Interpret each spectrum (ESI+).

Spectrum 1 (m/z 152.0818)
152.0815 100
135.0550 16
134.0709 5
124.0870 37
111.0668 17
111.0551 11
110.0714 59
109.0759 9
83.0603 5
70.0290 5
Composition C7H10N3O+; not identified further. Elutes at 9.3 min.
Peaks: 70.0290: C3H4NO+ (loss of C4H6N2) | 83.0603: C4H7N2+ (loss of C3H3NO) | 109.0759: C6H9N2+ (loss of HNCO) | 110.0714: C5H8N3+ (loss of C2H2O) | 111.0551: C5H7N2O+ (loss of C2H3N) | 124.0870: C6H10N3+ (loss of CO) | 134.0709: C7H8N3+ (loss of H2O) | 135.0550: C7H7N2O+ (loss of NH3) | 152.0815: C7H10N3O+ precursor

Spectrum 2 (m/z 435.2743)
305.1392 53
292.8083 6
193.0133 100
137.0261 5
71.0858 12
Ion C25H39O6+, likely [M+H]+ of C25H38O6; structure open. Likely class: Benzene and substituted derivatives. Elutes at 10.2 min.
Possible structures for C25H38O6 [M+H]+ (probability): 2,5-bis(2-ethylhexoxycarbonyl)benzoic acid, CCCCC(CC)COC(=O)c1ccc(C(=O)OCC(CC)CCCC)c(C(=O)O)c1, p=0.10 | 2,4-Di-(2-ethylhexyl) trimellitate, CCCCC(CC)COC(=O)c1ccc(C(=O)O)c(C(=O)OCC(CC)CCCC)c1, p=0.06 | 3,4-bis(2-ethylhexoxycarbonyl)benzoic acid, CCCCC(CC)COC(=O)c1ccc(C(=O)O)cc1C(=O)OCC(CC)CCCC, p=0.06 | 2,5-bis(octoxycarbonyl)benzoic acid, CCCCCCCCOC(=O)c1ccc(C(=O)OCCCCCCCC)c(C(=O)O)c1, p=0.04 | other, p=0.74
Peaks: 71.0858: C5H11+ | 193.0133: C9H5O5+ | 305.1392: C17H21O5+

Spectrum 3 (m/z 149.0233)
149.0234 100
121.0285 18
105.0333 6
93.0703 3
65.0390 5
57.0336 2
Composition C8H5O3+; not identified further. Elutes at 9.7 min.
Peaks: 65.0390: C5H5+ (loss of C3O3) | 105.0333: C7H5O+ (loss of CO2) | 121.0285: C7H5O2+ (loss of CO) | 149.0234: C8H5O3+ precursor

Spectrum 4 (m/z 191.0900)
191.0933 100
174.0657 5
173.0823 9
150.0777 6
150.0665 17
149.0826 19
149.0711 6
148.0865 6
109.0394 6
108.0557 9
Composition C9H11N4O+; not identified further. Elutes at 11.7 min.
Peaks: 108.0557: C5H6N3+ (loss of C4H5NO) | 109.0394: C5H5N2O+ (loss of C4H6N2) | 148.0865: C8H10N3+ (loss of HNCO) | 149.0711: C8H9N2O+ (loss of CH2N2) | 149.0826: C7H9N4+ (loss of C2H2O) | 150.0665: C7H8N3O+ (loss of C2H3N) | 173.0823: C9H9N4+ (loss of H2O) | 174.0657: C9H8N3O+ (loss of NH3) | 191.0933: C9H11N4O+ precursor

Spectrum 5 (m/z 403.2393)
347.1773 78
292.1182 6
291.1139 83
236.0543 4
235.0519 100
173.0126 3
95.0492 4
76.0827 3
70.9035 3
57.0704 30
Ion C24H36O3P+, likely [M+H]+ of C24H35O3P; structure open. Elutes at 9.1 min.
Possible structures for C24H35O3P [M+H]+ (probability): CC(C)(C)c1ccc(OP(O)Oc2ccc(C(C)(C)C)cc2C(C)(C)C)cc1, p=0.12 | CC(C)(C)c1ccc(OP(O)Oc2ccccc2C(C)(C)C)c(C(C)(C)C)c1, p=0.09 | CCCCOP(Oc1ccc(C(C)(C)C)cc1)Oc1ccc(C(C)(C)C)cc1 (in silico), p=0.04 | other, p=0.75
Peaks: 57.0704: C4H9+ | 235.0519: C12H12O3P+ | 291.1139: C16H20O3P+ | 347.1773: C20H28O3P+ (loss of C4H8)

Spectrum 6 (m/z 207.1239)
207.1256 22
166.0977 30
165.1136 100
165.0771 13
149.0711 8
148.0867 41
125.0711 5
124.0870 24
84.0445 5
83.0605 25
Composition C10H15N4O+; not identified further. Elutes at 11.7 min.
Peaks: 83.0605: C4H7N2+ | 84.0445: C4H6NO+ | 124.0870: C6H10N3+ (loss of C4H5NO) | 125.0711: C6H9N2O+ (loss of C4H6N2) | 148.0867: C8H10N3+ (loss of C2H5NO) | 149.0711: C8H9N2O+ (loss of C2H6N2) | 165.0771: C7H9N4O+ (loss of C3H6) | 165.1136: C8H13N4+ (loss of C2H2O) | 166.0977: C8H12N3O+ (loss of C2H3N) | 207.1256: C10H15N4O+ precursor

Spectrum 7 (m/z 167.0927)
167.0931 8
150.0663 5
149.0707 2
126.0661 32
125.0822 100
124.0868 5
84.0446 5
Composition C7H11N4O+; not identified further. Likely class: Organonitrogen compounds. Elutes at 11.7 min.
Peaks: 84.0446: C4H6NO+ (loss of C3H5N3) | 124.0868: C6H10N3+ (loss of HNCO) | 125.0822: C5H9N4+ (loss of C2H2O) | 126.0661: C5H8N3O+ (loss of C2H3N) | 150.0663: C7H8N3O+ (loss of NH3) | 167.0931: C7H11N4O+ precursor

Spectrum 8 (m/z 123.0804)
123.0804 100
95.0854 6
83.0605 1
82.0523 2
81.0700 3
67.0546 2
Composition C8H11O+; not identified further. Elutes at 9.8 min.
Peaks: 67.0546: C5H7+ (loss of C3H4O) | 81.0700: C6H9+ (loss of C2H2O) | 95.0854: C7H11+ (loss of CO) | 123.0804: C8H11O+ precursor

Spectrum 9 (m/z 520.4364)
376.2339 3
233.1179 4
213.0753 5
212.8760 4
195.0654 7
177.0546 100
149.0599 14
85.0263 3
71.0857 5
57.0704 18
Ion C32H58NO4+, likely [M+NH4]+ of C32H54O4; structure open. Elutes at 10.0 min.
Peaks: 57.0704: C4H9+ | 71.0857: C5H11+ | 149.0599: C9H9O2+ | 177.0546: C10H9O3+ | 195.0654: C10H11O4+

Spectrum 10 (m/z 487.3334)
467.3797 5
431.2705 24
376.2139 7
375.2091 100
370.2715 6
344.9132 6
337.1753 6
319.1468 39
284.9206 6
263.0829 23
Ion C30H48O3P+, likely [M+H]+ of C30H47O3P; structure open. Elutes at 9.2 min.
Possible structures for C30H47O3P [M+H]+ (probability): CCP(=O)(Oc1ccc(C(C)(C)C)cc1C(C)(C)C)Oc1ccc(C(C)(C)C)cc1C(C)(C)C (in silico), p=0.08 | bis(2,4-ditert-butyl-6-methylphenyl) hydrogen phosphite, Cc1cc(C(C)(C)C)cc(C(C)(C)C)c1OP(O)Oc1c(C)cc(C(C)(C)C)cc1C(C)(C)C, p=0.06 | bis(2,4-ditert-butylphenyl) ethyl phosphite, CCOP(Oc1ccc(C(C)(C)C)cc1C(C)(C)C)Oc1ccc(C(C)(C)C)cc1C(C)(C)C, p=0.04 | bis(2,6-ditert-butyl-4-methylphenyl) hydrogen phosphite, Cc1cc(C(C)(C)C)c(OP(O)Oc2c(C(C)(C)C)cc(C)cc2C(C)(C)C)c(C(C)(C)C)c1, p=0.04 | other, p=0.78
Peaks: 263.0829: C14H16O3P+ | 319.1468: C18H24O3P+ | 375.2091: C22H32O3P+ | 431.2705: C26H40O3P+ (loss of C4H8)

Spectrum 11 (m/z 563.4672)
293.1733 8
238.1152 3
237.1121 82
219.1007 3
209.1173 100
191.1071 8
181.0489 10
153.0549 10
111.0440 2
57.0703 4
Composition C35H63O5+; not identified further. Elutes at 10.3 min.
Peaks: 153.0549: C8H9O3+ | 181.0489: C9H9O4+ | 191.1071: C12H15O2+ | 209.1173: C12H17O3+ | 237.1121: C13H17O4+

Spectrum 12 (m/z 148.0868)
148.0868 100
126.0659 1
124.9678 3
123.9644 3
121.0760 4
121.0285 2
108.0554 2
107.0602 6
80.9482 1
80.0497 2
Composition C8H10N3+; not identified further. Elutes at 9.1 min.
Peaks: 80.0497: C5H6N+ (loss of C3H4N2) | 107.0602: C6H7N2+ (loss of C2H3N) | 108.0554: C5H6N3+ (loss of C3H4) | 121.0760: C7H9N2+ (loss of HCN) | 148.0868: C8H10N3+ precursor

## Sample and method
MS platform: Q Exactive
Run type: blank
Project: SEED - Saliva Dataset
